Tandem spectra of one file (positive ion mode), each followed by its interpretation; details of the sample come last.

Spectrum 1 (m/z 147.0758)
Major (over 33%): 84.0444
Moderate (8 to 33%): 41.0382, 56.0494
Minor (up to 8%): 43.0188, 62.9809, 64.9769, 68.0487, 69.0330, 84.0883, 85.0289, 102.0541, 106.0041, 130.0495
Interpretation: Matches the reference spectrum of Glutamine. Formula C5H10N2O3, ion [M+H]+, structure N=C(O)CCC(N)C(=O)O. RT = 42 s.
Fragment ions: m/z 130.0495 C5H8NO3+ loss of NH3; m/z 85.0289 C4H5O2+ loss of CH6N2O; m/z 84.0444 C4H6NO+ loss of CH5NO2; m/z 69.0330 C4H5O+ loss of CH6N2O2; m/z 56.0494 C3H6N+ loss of C2H5NO3; m/z 41.0382 C3H5+

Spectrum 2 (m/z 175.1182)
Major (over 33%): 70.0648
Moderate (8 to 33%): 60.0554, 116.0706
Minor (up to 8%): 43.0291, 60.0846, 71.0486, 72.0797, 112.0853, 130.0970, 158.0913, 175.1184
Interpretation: [M+H]+, C6H14N4O2, N=C(N)NCCCC(N)C(=O)O, Arginine [level 2]. RT = 35 s.
Fragment ions: m/z 175.1184 C6H15N4O2+ precursor; m/z 158.0913 C6H12N3O2+ loss of NH3; m/z 130.0970 C5H12N3O+ loss of CH3NO; m/z 116.0706 C5H10NO2+ loss of CH5N3; m/z 112.0853 C5H10N3+ loss of CH5NO2; m/z 72.0797 C4H10N+; m/z 71.0486 C4H7O+; m/z 70.0648 C4H8N+

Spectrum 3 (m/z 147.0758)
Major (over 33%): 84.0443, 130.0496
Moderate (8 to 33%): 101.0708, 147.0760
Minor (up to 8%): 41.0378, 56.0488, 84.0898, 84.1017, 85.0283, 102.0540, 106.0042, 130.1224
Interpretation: C5H10N2O3, seen as [M+H]+; assigned to Glutamine, NC(=O)CCC(N)C(=O)O. Confidence 0.91. RT = 36 s.
Fragment ions: m/z 147.0760 C5H11N2O3+ precursor; m/z 130.0496 C5H8NO3+ loss of NH3; m/z 102.0540 C4H8NO2+ loss of CH3NO; m/z 101.0708 C4H9N2O+ loss of CH2O2; m/z 84.0443 C4H6NO+ loss of CH5NO2
Possible structures for C5H10N2O3 [M+H]+ (probability): Glutamine, NC(=O)CCC(N)C(=O)O: 0.91; not listed: 0.09

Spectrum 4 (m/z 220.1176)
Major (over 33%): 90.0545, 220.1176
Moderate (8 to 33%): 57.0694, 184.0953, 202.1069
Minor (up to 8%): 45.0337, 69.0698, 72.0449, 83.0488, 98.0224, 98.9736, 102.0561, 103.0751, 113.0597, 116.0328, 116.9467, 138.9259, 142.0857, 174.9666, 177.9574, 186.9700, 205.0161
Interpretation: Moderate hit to pantothenic acid, CC(C)(CO)C(O)C(=O)NCCC(=O)O; C9H17NO5 as [M+H]+. The formula is firmer than the structure. RT = 39 s.
Fragment ions: m/z 220.1176 C9H18NO5+ precursor; m/z 202.1069 C9H16NO4+ loss of H2O; m/z 184.0953 C9H14NO3+ loss of 2 H2O; m/z 142.0857 C7H12NO2+ loss of C2H6O3; m/z 116.0328 C4H6NO3+; m/z 103.0751 C5H11O2+; m/z 98.0224 C4H4NO2+; m/z 90.0545 C3H8NO2+; m/z 72.0449 C3H6NO+; m/z 69.0698 C5H9+

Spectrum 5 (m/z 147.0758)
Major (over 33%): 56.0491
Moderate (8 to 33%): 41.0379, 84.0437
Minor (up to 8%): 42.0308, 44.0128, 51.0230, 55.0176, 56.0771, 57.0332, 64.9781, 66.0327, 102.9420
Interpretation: Level 3: C5H10N2O3 | [M+H]+ | Glutamine or isomer | N=C(O)CCC(N)C(=O)O. RT = 38 s.
Fragment ions: m/z 84.0437 C4H6NO+ loss of CH5NO2; m/z 57.0332 C3H5O+ loss of C2H6N2O2; m/z 56.0491 C3H6N+ loss of C2H5NO3; m/z 44.0128 CH2NO+; m/z 41.0379 C3H5+

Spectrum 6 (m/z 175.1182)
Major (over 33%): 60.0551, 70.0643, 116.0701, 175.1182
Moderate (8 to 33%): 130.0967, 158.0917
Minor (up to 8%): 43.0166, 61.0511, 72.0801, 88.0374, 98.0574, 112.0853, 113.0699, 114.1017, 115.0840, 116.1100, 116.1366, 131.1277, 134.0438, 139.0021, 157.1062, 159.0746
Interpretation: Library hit: Arginine; C6H14N4O2; [M+H]+; N=C(N)NCCCC(N)C(=O)O. RT = 37 s.
Fragment ions: m/z 175.1182 C6H15N4O2+ precursor; m/z 158.0917 C6H12N3O2+ loss of NH3; m/z 130.0967 C5H12N3O+ loss of CH3NO; m/z 116.0701 C5H10NO2+ loss of CH5N3; m/z 114.1017 C5H12N3+ loss of CH3NO2; m/z 113.0699 C5H9N2O+ loss of CH6N2O; m/z 112.0853 C5H10N3+ loss of CH5NO2; m/z 72.0801 C4H10N+; m/z 70.0643 C4H8N+

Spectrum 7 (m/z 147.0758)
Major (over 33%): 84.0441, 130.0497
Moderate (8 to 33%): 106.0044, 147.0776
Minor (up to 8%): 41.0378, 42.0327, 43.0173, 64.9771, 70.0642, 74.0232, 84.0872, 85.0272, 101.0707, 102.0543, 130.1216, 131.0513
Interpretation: C5H10N2O3, seen as [M+H]+; assigned to Glutamine, NC(=O)CCC(N)C(=O)O. Confidence 0.91. RT = 39 s.
Fragment ions: m/z 147.0776 C5H11N2O3+ precursor; m/z 130.0497 C5H8NO3+ loss of NH3; m/z 102.0543 C4H8NO2+ loss of CH3NO; m/z 84.0441 C4H6NO+ loss of CH5NO2
Possible structures for C5H10N2O3 [M+H]+ (probability): Glutamine, NC(=O)CCC(N)C(=O)O: 0.91; not listed: 0.09

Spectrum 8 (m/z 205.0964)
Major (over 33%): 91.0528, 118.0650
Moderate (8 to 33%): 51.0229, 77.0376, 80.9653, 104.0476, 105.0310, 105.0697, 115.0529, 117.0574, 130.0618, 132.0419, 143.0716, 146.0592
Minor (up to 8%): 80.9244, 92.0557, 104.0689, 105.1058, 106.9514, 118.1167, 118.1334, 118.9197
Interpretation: [M+H]+ of C11H12N2O2. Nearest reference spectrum Tryptophan, NC(Cc1c[nH]c2ccccc12)C(=O)O; the fit is partial, so an isomer is as likely. RT = 43 s.
Fragment ions: m/z 143.0716 C10H9N+•; m/z 118.0650 C8H8N+ loss of C3H5NO2; m/z 117.0574 C8H7N+•; m/z 115.0529 C9H7+ loss of C2H6N2O2; m/z 91.0528 C7H7+

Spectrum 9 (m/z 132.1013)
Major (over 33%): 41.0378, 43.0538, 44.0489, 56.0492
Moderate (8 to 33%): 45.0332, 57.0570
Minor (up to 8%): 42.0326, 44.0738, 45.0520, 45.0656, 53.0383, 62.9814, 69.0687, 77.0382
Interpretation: C6H14NO2+; most likely C6H13NO2 as [M+H]+. No structure assigned. Confidence 0.85. RT = 34 s.
Fragment ions: m/z 69.0687 C5H9+ loss of CH5NO2; m/z 56.0492 C3H6N+ loss of C3H8O2; m/z 53.0383 C4H5+ loss of C2H9NO2; m/z 45.0332 C2H5O+ loss of C4H9NO; m/z 44.0489 C2H6N+ loss of C4H8O2; m/z 43.0538 C3H7+ loss of C3H7NO2; m/z 42.0326 C2H4N+ loss of C4H10O2; m/z 41.0378 C3H5+ loss of C3H9NO2
Possible structures for C6H13NO2 [M+H]+ (probability): Leucine, CC(C)CC(N)C(=O)O: 0.15; Norleucine, CCCCC(N)C(=O)O: 0.06; not listed: 0.79

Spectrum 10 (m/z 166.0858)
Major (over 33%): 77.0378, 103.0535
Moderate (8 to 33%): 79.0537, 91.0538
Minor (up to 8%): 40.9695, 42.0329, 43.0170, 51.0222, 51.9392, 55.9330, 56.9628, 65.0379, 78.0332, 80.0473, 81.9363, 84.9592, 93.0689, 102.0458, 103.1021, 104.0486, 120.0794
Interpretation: Composition C9H12NO2+; not identified further. Confidence 0.92. RT = 37 s.
Fragment ions: m/z 120.0794 C8H10N+ loss of CH2O2; m/z 103.0535 C8H7+ loss of CH5NO2; m/z 91.0538 C7H7+ loss of C2H5NO2; m/z 79.0537 C6H7+ loss of C3H5NO2; m/z 77.0378 C6H5+ loss of C3H7NO2; m/z 51.0222 C4H3+

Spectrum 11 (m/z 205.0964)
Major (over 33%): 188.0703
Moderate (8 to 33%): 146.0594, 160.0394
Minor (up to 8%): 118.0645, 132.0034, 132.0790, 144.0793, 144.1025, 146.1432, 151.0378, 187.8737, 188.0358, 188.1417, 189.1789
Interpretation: Level 2: Tryptophan | C11H12N2O2 | [M+H]+ | NC(Cc1c[nH]c2ccccc12)C(=O)O The spectrum does not separate it from O=C(O)CNCc1c[nH]c2ccccc12. RT = 43 s.
Fragment ions: m/z 188.0703 C11H10NO2+ loss of NH3; m/z 146.0594 C9H8NO+ loss of C2H5NO; m/z 144.0793 C10H10N+ loss of CH3NO2; m/z 118.0645 C8H8N+ loss of C3H5NO2

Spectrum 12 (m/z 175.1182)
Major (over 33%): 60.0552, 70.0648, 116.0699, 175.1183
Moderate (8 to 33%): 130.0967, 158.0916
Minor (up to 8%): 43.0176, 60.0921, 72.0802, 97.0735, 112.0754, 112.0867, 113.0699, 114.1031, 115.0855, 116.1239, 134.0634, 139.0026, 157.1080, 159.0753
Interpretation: Level 2: Arginine | C6H14N4O2 | [M+H]+ | N=C(N)NCCCC(N)C(=O)O. RT = 35 s.
Fragment ions: m/z 175.1183 C6H15N4O2+ precursor; m/z 158.0916 C6H12N3O2+ loss of NH3; m/z 157.1080 C6H13N4O+ loss of H2O; m/z 130.0967 C5H12N3O+ loss of CH3NO; m/z 116.0699 C5H10NO2+ loss of CH5N3; m/z 115.0855 C5H11N2O+ loss of CH4N2O; m/z 114.1031 C5H12N3+ loss of CH3NO2; m/z 113.0699 C5H9N2O+ loss of CH6N2O; m/z 112.0867 C5H10N3+ loss of CH5NO2; m/z 72.0802 C4H10N+; m/z 70.0648 C4H8N+

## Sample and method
Organism: Thapsia garganica
Preparation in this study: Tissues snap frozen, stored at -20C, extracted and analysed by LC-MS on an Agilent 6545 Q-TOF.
Title: Thapsia Chemical Defense
Repository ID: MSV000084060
